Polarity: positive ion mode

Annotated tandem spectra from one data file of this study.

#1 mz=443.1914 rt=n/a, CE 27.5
263.128; 38 "C15H19O4+"
245.117; 37 "C15H17O3+"
233.117; 50 "C14H17O3+"
217.122; 8 "C14H17O2+"
215.107; 28 "C14H15O2+"
203.107; 10 "C13H15O2+"
199.112; 9 "C14H15O+"
187.112; 49 "C13H15O+"
173.096; 19 "C12H13O+"
172.088; 8
163.039; 10 "C9H7O3+"
159.117; 11 "C12H15+"
159.080; 9 "C11H11O+"
135.080; 100 "C9H11O+"
119.086; 8 "C9H11+"
105.070; 7 "C8H9+"
85.029; 8 "C4H5O2+"
69.034; 9 "C4H5O+"
ID: Ion C21H31O10+, likely [M+H]+ of C21H30O10; structure open.
Candidates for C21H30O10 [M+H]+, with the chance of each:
- CC(C=CC1(O)C(C)=CC(=O)CC1(C)COC1OC(CO)C(O)C(O)C1O)=CC(=O)O (9%)
- CC(C=CC1(O)C(COC2OC(CO)C(O)C(O)C2O)=CC(=O)CC1(C)C)=CC(=O)O (8%)
- none of these (83%)

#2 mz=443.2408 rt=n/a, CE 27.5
443.240; 100 "precursor"
425.230; 2 "C24H34NaO5+ (loss of H2O)"
271.131; 1 "C15H20NaO3+"
199.900; 1
184.073; 1 "C9H12O4+•"
165.092; 1 "C10H13O2+"
132.988; 1
95.086; 1 "C7H11+"
91.055; 1
80.949; 1
ID: Ion formula C24H36NaO6+; adduct and structure open.

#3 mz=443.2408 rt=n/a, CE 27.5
443.241; 100 "precursor"
426.232; 1
425.230; 4 "C24H34NaO5+ (loss of H2O)"
193.084; 1 "C9H14NaO3+"
165.091; 3 "C10H13O2+"
133.101; 1 "C10H13+"
109.102; 1 "C8H13+"
105.070; 1 "C8H9+"
95.086; 1 "C7H11+"
93.071; 1 "C7H9+"
83.086; 1 "C6H11+"
81.071; 1 "C6H9+"
79.055; 1 "C6H7+"
71.087; 1 "C5H11+"
69.071; 1 "C5H9+"
67.055; 1 "C5H7+"
56.966; 1
55.055; 1 "C4H7+"
ID: Ion C24H36NaO6+, likely [M+Na]+ of C24H36O6; structure open.

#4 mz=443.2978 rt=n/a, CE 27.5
443.297; 100 "precursor"
271.176; 8 "C12H23N4O3+"
175.119; 18 "C6H15N4O2+"
163.039; 3
158.092; 7 "C6H12N3O2+"
156.113; 10 "C7H14N3O+"
130.098; 3
128.107; 18 "C7H14NO+"
116.071; 8 "C5H10NO2+"
115.087; 4
112.087; 4
86.097; 98 "C5H12N+"
70.066; 20 "C4H8N+"
69.071; 8 "C5H9+"
60.056; 7
ID: Ion C20H39N6O5+, likely [M+H]+ of C20H38N6O5; structure open.
Candidates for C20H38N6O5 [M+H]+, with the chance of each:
- Leupeptin acid, CC(=O)NC(CC(C)C)C(=O)NC(CC(C)C)C(=O)NC(CCCN=C(N)N)C(=O)O (30%)
- none of these (70%)

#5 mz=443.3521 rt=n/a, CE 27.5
443.352; 4 "precursor"
166.094; 3
165.091; 100 "C10H13O2+"
137.096; 9 "C9H13O+"
119.086; 2
109.102; 4 "C8H13+"
95.086; 2
81.071; 2
67.055; 2
ID: Ion formula C29H47O3+; adduct and structure open. Class: Prenol lipids.

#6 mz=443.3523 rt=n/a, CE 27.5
443.352; 13 "precursor"
415.316; 4
205.122; 19 "C13H17O2+"
191.107; 5 "C12H15O2+"
177.091; 6 "C11H13O2+"
166.095; 3
165.091; 100 "C10H13O2+"
163.112; 4 "C11H15O+"
149.096; 11 "C10H13O+"
137.096; 9 "C9H13O+"
123.117; 4
119.086; 3
109.102; 7 "C8H13+"
95.086; 9 "C7H11+"
81.071; 18 "C6H9+"
69.071; 6 "C5H9+"
67.055; 5 "C5H7+"
55.055; 4
ID: Ion formula C29H47O3+; adduct and structure open. Class: Prenol lipids.

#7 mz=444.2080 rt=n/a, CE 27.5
258.998; 4
229.107; 16 "C11H17O5+"
216.987; 5
163.060; 29 "C6H11O5+"
145.050; 62 "C6H9O4+"
127.039; 29 "C6H7O3+"
109.029; 10 "C6H5O2+"
99.045; 5 "C5H7O2+"
98.976; 4
97.029; 22 "C5H5O2+"
91.040; 6 "C3H7O3+"
85.065; 24 "C5H9O+"
85.029; 100 "C4H5O2+"
81.034; 6 "C5H5O+"
73.029; 4
69.034; 17 "C4H5O+"
61.029; 8 "C2H5O2+"
57.034; 5 "C3H5O+"
ID: Ion C17H34NO12+, likely [M+NH4]+ of C17H30O12; structure open.

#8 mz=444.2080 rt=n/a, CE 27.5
282.110; 11 "C14H18O6+•"
281.107; 6
163.060; 19 "C6H11O5+"
145.050; 47 "C6H9O4+"
127.039; 24 "C6H7O3+"
124.083; 8
123.081; 16 "C8H11O+"
122.072; 22
109.029; 7 "C6H5O2+"
103.076; 100 "C5H11O2+"
97.029; 25 "C5H5O2+"
91.040; 5 "C3H7O3+"
85.065; 16 "C5H9O+"
85.029; 88 "C4H5O2+"
81.034; 6 "C5H5O+"
69.034; 15 "C4H5O+"
61.029; 8 "C2H5O2+"
57.034; 13 "C3H5O+"
ID: Ion C17H34NO12+, likely [M+NH4]+ of C17H30O12; structure open.

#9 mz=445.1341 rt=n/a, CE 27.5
283.081; 100 "C13H15O7+"
265.071; 40 "C13H13O6+"
219.065; 20 "C12H11O4+"
201.055; 21 "C12H9O3+"
191.070; 30 "C11H11O3+"
173.060; 27 "C11H9O2+"
151.039; 83 "C8H7O3+"
149.060; 37 "C9H9O2+"
149.023; 36 "C8H5O3+"
145.065; 29 "C10H9O+"
125.024; 67 "C6H5O3+"
123.044; 34 "C7H7O2+"
121.065; 31 "C8H9O+"
121.029; 18 "C7H5O2+"
117.070; 25 "C9H9+"
107.050; 36 "C7H7O+"
95.050; 94 "C6H7O+"
93.071; 20 "C7H9+"
ID: Ion C19H25O12+, likely [M+H]+ of C19H24O12; structure open.

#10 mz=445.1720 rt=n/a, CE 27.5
383.161; 4
325.091; 5
307.081; 2
301.119; 4
181.050; 5 "C9H9O4+"
164.042; 2
163.039; 100 "C9H7O3+"
145.029; 11 "C9H5O2+"
135.044; 14 "C8H7O2+"
117.034; 8 "C8H5O+"
107.049; 2
89.039; 5 "C7H5+"
85.029; 2
81.034; 2
ID: Ion C20H29O11+, likely [M+H]+ of C20H28O11; structure open. Class: Fatty Acyls.

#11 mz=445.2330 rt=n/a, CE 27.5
445.233; 80 "precursor"
359.029; 10
333.240; 10 "C19H34NaO3+"
311.258; 32 "C19H35O3+"
167.056; 5
134.982; 100 "CH5NaO4P+"
98.985; 6
97.102; 14 "C7H13+"
95.086; 6 "C7H11+"
91.058; 10
88.022; 5
83.086; 20 "C6H11+"
81.071; 6 "C6H9+"
73.048; 9
69.071; 27 "C5H9+"
57.071; 10 "C4H9+"
57.034; 8 "C3H5O+"
55.055; 21 "C4H7+"
ID: Ion C20H39NaO7P+, likely [M+Na]+ of C20H39O7P; structure open. Class: Glycerophospholipids.
Candidates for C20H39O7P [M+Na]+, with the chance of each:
- CCCCCCC=CCCCCCCCC(=O)OCC(O)COP(=O)(O)OC (in silico) (17%)
- none of these (83%)

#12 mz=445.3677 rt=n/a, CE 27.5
427.357; 25 "C29H47O2+ (loss of H2O)"
205.122; 13 "C13H17O2+"
203.107; 8 "C13H15O2+"
191.107; 8 "C12H15O2+"
165.091; 100 "C10H13O2+"
163.111; 7 "C11H15O+"
149.096; 9 "C10H13O+"
137.096; 8 "C9H13O+"
111.117; 8 "C8H15+"
109.102; 9 "C8H13+"
97.102; 10 "C7H13+"
95.086; 12 "C7H11+"
83.086; 19 "C6H11+"
81.071; 14 "C6H9+"
71.086; 7 "C5H11+"
69.071; 38 "C5H9+"
57.071; 10 "C4H9+"
55.055; 14 "C4H7+"
ID: Ion formula C29H49O3+; adduct and structure open. Class: Prenol lipids.

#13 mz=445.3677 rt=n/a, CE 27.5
427.358; 10
231.138; 4
205.122; 11
203.106; 6
191.107; 6
177.091; 5
165.091; 100 "C10H13O2+"
163.112; 5
149.096; 8 "C10H13O+"
137.096; 9 "C9H13O+"
109.102; 7 "C8H13+"
97.102; 5 "C7H13+"
95.086; 6 "C7H11+"
83.086; 13 "C6H11+"
81.070; 7 "C6H9+"
69.071; 15 "C5H9+"
57.071; 6 "C4H9+"
55.055; 12 "C4H7+"
ID: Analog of alpha-TOCHOPHERYL ACETATE (CC(=O)Oc1c(C)c(C)c2c(c1C)CCC(C)(CCCC(C)CCCC(C)CCCC(C)C)O2); mass difference -28.0313, -C2H4. Likely C29H48O3, observed as [M+H]+. The formula is firmer than the structure.

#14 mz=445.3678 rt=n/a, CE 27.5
427.357; 20 "C29H47O2+ (loss of H2O)"
409.346; 100 "C29H45O+ (loss of 2 H2O)"
237.185; 18 "C15H25O2+"
219.174; 33 "C15H23O+"
203.179; 27 "C15H23+"
201.164; 28 "C15H21+"
181.158; 18
163.148; 19 "C12H19+"
135.117; 19 "C10H15+"
121.101; 22 "C9H13+"
119.086; 24 "C9H11+"
109.102; 19 "C8H13+"
107.086; 36 "C8H11+"
105.070; 17 "C8H9+"
95.086; 28 "C7H11+"
93.071; 20 "C7H9+"
81.071; 16 "C6H9+"
69.071; 17 "C5H9+"
ID: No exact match. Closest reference: Allobetulin, CC1(C)CCC23CCC4(C)C(CCC5C6(C)CCC(O)C(C)(C)C6CCC54C)C2C1OC3 ([M+H]+ 443.3884), shifted by +1.9793 (+O -CH2). Formula C29H48O3, [M+H]+. The link is tentative.

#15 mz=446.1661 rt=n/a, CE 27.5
284.113; 100 "C13H18NO6+"
266.102; 27 "C13H16NO5+"
238.107; 52 "C12H16NO4+"
220.097; 24 "C12H14NO3+"
202.087; 8 "C12H12NO2+"
195.065; 9 "C10H11O4+"
153.055; 9 "C8H9O3+"
151.039; 53 "C8H7O3+"
147.080; 15 "C10H11O+"
126.055; 20 "C6H8NO2+"
125.024; 10 "C6H5O3+"
123.044; 15 "C7H7O2+"
107.050; 13 "C7H7O+"
105.070; 9 "C8H9+"
95.050; 32 "C6H7O+"
85.029; 10 "C4H5O2+"
74.024; 27 "C2H4NO2+"
70.066; 12 "C4H8N+"
ID: Ion C19H28NO11+, likely [M+H]+ of C19H27NO11; structure open.

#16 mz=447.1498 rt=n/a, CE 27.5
325.092; 3
307.081; 3
285.097; 2
267.086; 2
181.049; 2
164.042; 3
163.039; 100 "C9H7O3+"
151.039; 3
145.028; 11 "C9H5O2+"
135.044; 13 "C8H7O2+"
117.034; 6 "C8H5O+"
107.049; 2
95.050; 3
89.039; 4 "C7H5+"
ID: Ion C19H27O12+, likely [M+H]+ of C19H26O12; structure open. Class: Fatty Acyls.
Candidates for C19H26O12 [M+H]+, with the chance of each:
- O=C(C=Cc1ccc(O)c(O)c1)OCC1OC(OCC(O)C(O)CO)C(O)C(O)C1O (49%)
- none of these (51%)

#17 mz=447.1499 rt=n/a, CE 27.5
285.097; 62 "C13H17O7+"
267.086; 85 "C13H15O6+"
249.076; 34 "C13H13O5+"
239.091; 38 "C12H15O5+"
221.081; 36 "C12H13O4+"
203.070; 27 "C12H11O3+"
175.076; 27 "C11H11O2+"
159.044; 16
153.055; 23 "C8H9O3+"
151.039; 100 "C8H7O3+"
147.080; 37 "C10H11O+"
133.065; 30 "C9H9O+"
129.070; 24
125.023; 21 "C6H5O3+"
123.044; 30 "C7H7O2+"
105.070; 24
95.050; 60 "C6H7O+"
91.055; 22 "C7H7+"
ID: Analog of 8-Epi-kingsidic acid (CC1OC(=O)CC2C(C(=O)O)=COC(OC3OC(CO)C(O)C(O)C3O)C12); mass difference +56.0262, +C3H4O. That gives C19H26O12 ([M+H]+). The scaffold is a hypothesis.

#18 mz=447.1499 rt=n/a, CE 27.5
285.097; 40 "C13H17O7+"
267.086; 44 "C13H15O6+"
249.076; 15 "C13H13O5+"
239.091; 41 "C12H15O5+"
221.081; 25 "C12H13O4+"
203.070; 18 "C12H11O3+"
175.075; 20 "C11H11O2+"
153.055; 41 "C8H9O3+"
151.039; 100 "C8H7O3+"
147.080; 27 "C10H11O+"
133.065; 20 "C9H9O+"
129.070; 16 "C10H9+"
125.024; 24 "C6H5O3+"
123.044; 28 "C7H7O2+"
107.049; 14 "C7H7O+"
105.070; 24 "C8H9+"
95.050; 46 "C6H7O+"
91.055; 16 "C7H7+"
ID: Ion C19H27O12+, likely [M+H]+ of C19H26O12; structure open.

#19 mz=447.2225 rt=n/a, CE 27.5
177.127; 28 "C12H17O+"
135.117; 70 "C10H15+"
133.101; 24 "C10H13+"
133.050; 41 "C5H9O4+"
121.102; 46 "C9H13+"
119.086; 24 "C9H11+"
115.039; 34 "C5H7O3+"
107.086; 99 "C8H11+"
105.070; 47 "C8H9+"
97.029; 44 "C5H5O2+"
95.086; 29 "C7H11+"
93.070; 100 "C7H9+"
91.055; 37 "C7H7+"
87.045; 27 "C4H7O2+"
85.029; 50 "C4H5O2+"
81.071; 42 "C6H9+"
79.055; 27 "C6H7+"
69.034; 52 "C4H5O+"
ID: Ion formula C21H35O10+; adduct and structure open.

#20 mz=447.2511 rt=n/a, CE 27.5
335.258; 100 "C21H35O3+"
261.221; 19 "C18H29O+"
243.211; 14 "C18H27+"
235.131; 17
169.026; 19 "C4H10O5P+"
121.102; 15 "C9H13+"
119.086; 9 "C9H11+"
113.000; 52 "CH6O4P+"
109.102; 16 "C8H13+"
107.086; 19 "C8H11+"
105.071; 11 "C8H9+"
95.086; 34 "C7H11+"
93.071; 31 "C7H9+"
91.055; 15 "C7H7+"
81.071; 46 "C6H9+"
79.055; 27 "C6H7+"
67.055; 48 "C5H7+"
57.034; 11 "C3H5O+"
ID: Ion C22H40O7P+, likely [M+H]+ of C22H39O7P; structure open.
Candidates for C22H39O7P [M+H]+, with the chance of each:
- CCC=CCC=CCC=CCCCCCCCC(=O)OCC(O)COP(=O)(O)OC (in silico) (11%)
- CCC=CCC=CCC=CCCCCCCCC(=O)OC(CO)COP(=O)(O)OC (in silico) (4%)
- none of these (85%)
